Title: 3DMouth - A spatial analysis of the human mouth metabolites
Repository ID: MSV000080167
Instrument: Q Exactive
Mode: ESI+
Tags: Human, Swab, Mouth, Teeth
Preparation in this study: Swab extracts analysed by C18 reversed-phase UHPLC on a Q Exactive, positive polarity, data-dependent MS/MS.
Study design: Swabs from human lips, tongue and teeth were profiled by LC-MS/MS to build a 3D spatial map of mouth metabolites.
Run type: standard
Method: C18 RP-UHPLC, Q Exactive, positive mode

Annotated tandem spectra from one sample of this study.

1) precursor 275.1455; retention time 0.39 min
strong (>30%): 275.1462 [C11H24NaO6+ (precursor)]
medium (5-30%): 87.0453 [C4H7O2+ (loss of C7H17NaO4)]
weak (<5%): 111.0457 [C6H7O2+ (loss of C5H17NaO4)] 155.0712 [C8H11O3+ (loss of C3H13NaO3)] 173.0838
Interpretation: C11H24NaO6+; most likely C11H24O6 as [M+Na]+. No structure assigned. Another ion of the same compound would help confirm this. Confidence 0.91.

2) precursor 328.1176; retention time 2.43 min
strong (>30%): 296.0913 [C17H14NO4+ (loss of CH4O)]
medium (5-30%): 297.0945
weak (<5%): 89.0605 140.0701 155.0718 196.1263 263.9072 279.2941 284.7574 298.1007
Interpretation: C18H18NO5+; most likely C18H17NO5 as [M+H]+. No structure assigned. Confidence 0.95.

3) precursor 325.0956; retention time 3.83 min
strong (>30%): 142.0612 [C5H8N3O2+ (loss of C8H9NO2S)] 151.0870 [C8H11N2O+ (loss of C5H6N2O3S)] 156.0114 [C6H6NO2S+ (loss of C7H11N3O2)] 325.0957 [C13H17N4O4S+ (precursor)]
medium (5-30%): 92.0508 [C6H6N+] 108.0460 [C6H6NO+] 111.0451 [C6H7O2+] 155.0723 [C8H11O3+ (loss of C5H6N4OS)] 170.0950 297.0697
Interpretation: C13H17N4O4S+; most likely C13H16N4O4S as [M+H]+. No structure assigned. Confidence 0.95.
Chance of each structure for C13H16N4O4S [M+H]+: CCOc1nc(NS(=O)(=O)c2ccc(N)cc2)cc(OC)n1 (in silico), p=0.09; CCOc1cc(NS(=O)(=O)c2ccc(N)cc2)nc(OC)n1 (in silico), p=0.05; CCOc1cc(OC)nc(NS(=O)(=O)c2ccc(N)cc2)n1 (in silico), p=0.03; something else, p=0.83

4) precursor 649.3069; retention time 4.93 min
strong (>30%): 155.0703 [C8H11O3+]
medium (5-30%): 111.0455 [C6H7O2+] 173.0831 [C8H13O4+] 217.1103
weak (<5%): 83.0501 [C5H7O+] 85.0782 123.0254 150.8630 156.8613 315.0685 [C20H11O4+]
Interpretation: Ion formula C30H49O15+; adduct and structure open. Another ion of the same compound would help confirm this. Confidence 0.93.

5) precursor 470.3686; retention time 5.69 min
strong (>30%): 89.0602 [C4H9O2+] 133.0876 [C6H13O3+]
medium (5-30%): 85.1017 [C6H13+] 177.1147 215.2000 [C13H27O2+] 327.2071 453.3435 [C23H49O8+ (loss of NH3)]
weak (<5%): 90.0643 134.0900 171.1755
Interpretation: Ion formula C23H52NO8+; adduct and structure open. Likely class: Organooxygen compounds. Confidence 0.99.

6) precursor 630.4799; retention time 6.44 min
strong (>30%): 89.0602 [C4H9O2+] 133.0859 [C6H13O3+]
medium (5-30%): 85.1025 [C6H13+] 87.0451 [C4H7O2+] 117.0921 [C6H13O2+] 177.1147 243.2356 613.4625
weak (<5%): 83.0869 [C6H11+] 508.5425
Interpretation: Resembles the [M+NH4]+ spectrum of Polidocanol (CCCCCCCCCCCCOCCOCCOCCOCCOCCOCCOCCOCCOCCO, m/z 600.4681); the precursor differs by +CH2O. Ion C31H68NO11+, neutral C31H64O11. The link is tentative.

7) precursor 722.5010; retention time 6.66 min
strong (>30%): 89.0602 [C4H9O2+] 133.0877 [C6H13O3+]
medium (5-30%): 85.1025 [C6H13+] 87.0455 [C4H7O2+] 121.0658 [C8H9O+] 131.0715 [C6H11O3+] 165.0932 [C10H13O2+] 177.1147 247.2058 [C17H27O+] 291.2318 [C19H31O2+]
Interpretation: Ion formula C37H72NO12+; adduct and structure open. Confidence 0.98.

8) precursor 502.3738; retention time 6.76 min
strong (>30%): 89.0602 121.0649 [C8H9O+] 133.0859 165.0911 [C10H13O2+] 291.2312 359.2054 [C18H31O7+ (loss of C9H21N)]
medium (5-30%): 177.1149 209.1201 247.2093 485.3567
Interpretation: Ion formula C27H52NO7+; adduct and structure open. Confidence 1.00.

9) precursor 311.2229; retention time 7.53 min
strong (>30%): 81.0705 [C6H9+] 83.0869 [C6H11+] 95.0859 [C7H11+] 97.1016 [C7H13+] 311.2243 [C18H31O4+ (precursor)]
medium (5-30%): 85.1018 [C6H13+] 109.1015 [C8H13+] 121.1014 [C9H13+ (loss of C9H18O4)] 135.1168 [C10H15+ (loss of C8H16O4)] 149.1345 [C11H17+ (loss of C7H14O4)]
Interpretation: Ion C18H31O4+; neutral C18H30O4, RDBE 4; structure open.

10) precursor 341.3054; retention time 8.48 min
strong (>30%): 95.0861 [C7H11+] 341.3045 [C21H41O3+ (precursor)]
medium (5-30%): 83.0870 [C6H11+] 85.0775 85.1027 [C6H13+] 89.0611 97.1026 [C7H13+] 103.0768 [C5H11O2+] 301.1469 325.3161
Interpretation: Ion formula C21H41O3+; adduct and structure open. Confidence 0.98.

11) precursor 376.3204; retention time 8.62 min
strong (>30%): 110.0604 [C6H8NO+] 376.3206 [C24H42NO2+ (precursor)]
medium (5-30%): 353.1835
weak (<5%): 85.1024 [C6H13+] 95.0867 97.1025 111.0651 201.0663 272.2767 354.1837
Interpretation: C24H42NO2+; most likely C24H41NO2 as [M+H]+. No structure assigned. Confidence 0.95.
Chance of each structure for C24H41NO2 [M+H]+: N-(4-Hydroxyphenyl)stearamide, CCCCCCCCCCCCCCCCCC(=O)Nc1ccc(O)cc1, p=0.17; N-(2-hydroxyphenyl)octadecanamide, CCCCCCCCCCCCCCCCCC(=O)Nc1ccccc1O, p=0.09; something else, p=0.74

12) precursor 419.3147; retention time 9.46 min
strong (>30%): 85.1017 [C6H13+] 149.0233 [C8H5O3+]
medium (5-30%): 89.0604 150.0283 151.0986 [C6H15O4+] 284.8181 357.2162 373.3512
weak (<5%): 86.1059 374.3524
Interpretation: C26H43O4+; most likely C26H42O4 as [M+H]+. No structure assigned. Confidence 0.96.
Chance of each structure for C26H42O4 [M+H]+: Diisononyl phthalate, CC(C)CCCCCCOC(=O)c1ccccc1C(=O)OCCCCCCC(C)C, p=0.36; something else, p=0.64

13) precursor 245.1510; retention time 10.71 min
strong (>30%): 124.0870 [C6H10N3+ (loss of C6H7N3)] 137.0820 [C6H9N4+ (loss of C6H8N2)] 161.0821 [C8H9N4+ (loss of C4H8N2)] 179.0926
medium (5-30%): 95.0618 [C5H7N2+ (loss of C7H10N4)] 110.0715 [C5H8N3+ (loss of C7H9N3)] 112.0873 [C5H10N3+ (loss of C7H7N3)] 136.0869 [C7H10N3+ (loss of C5H7N3)] 202.1087 [C10H12N5+ (loss of C2H5N)] 220.1192
Interpretation: Ion formula C12H17N6+; adduct and structure open. Another ion of the same compound would help confirm this. Confidence 0.98.
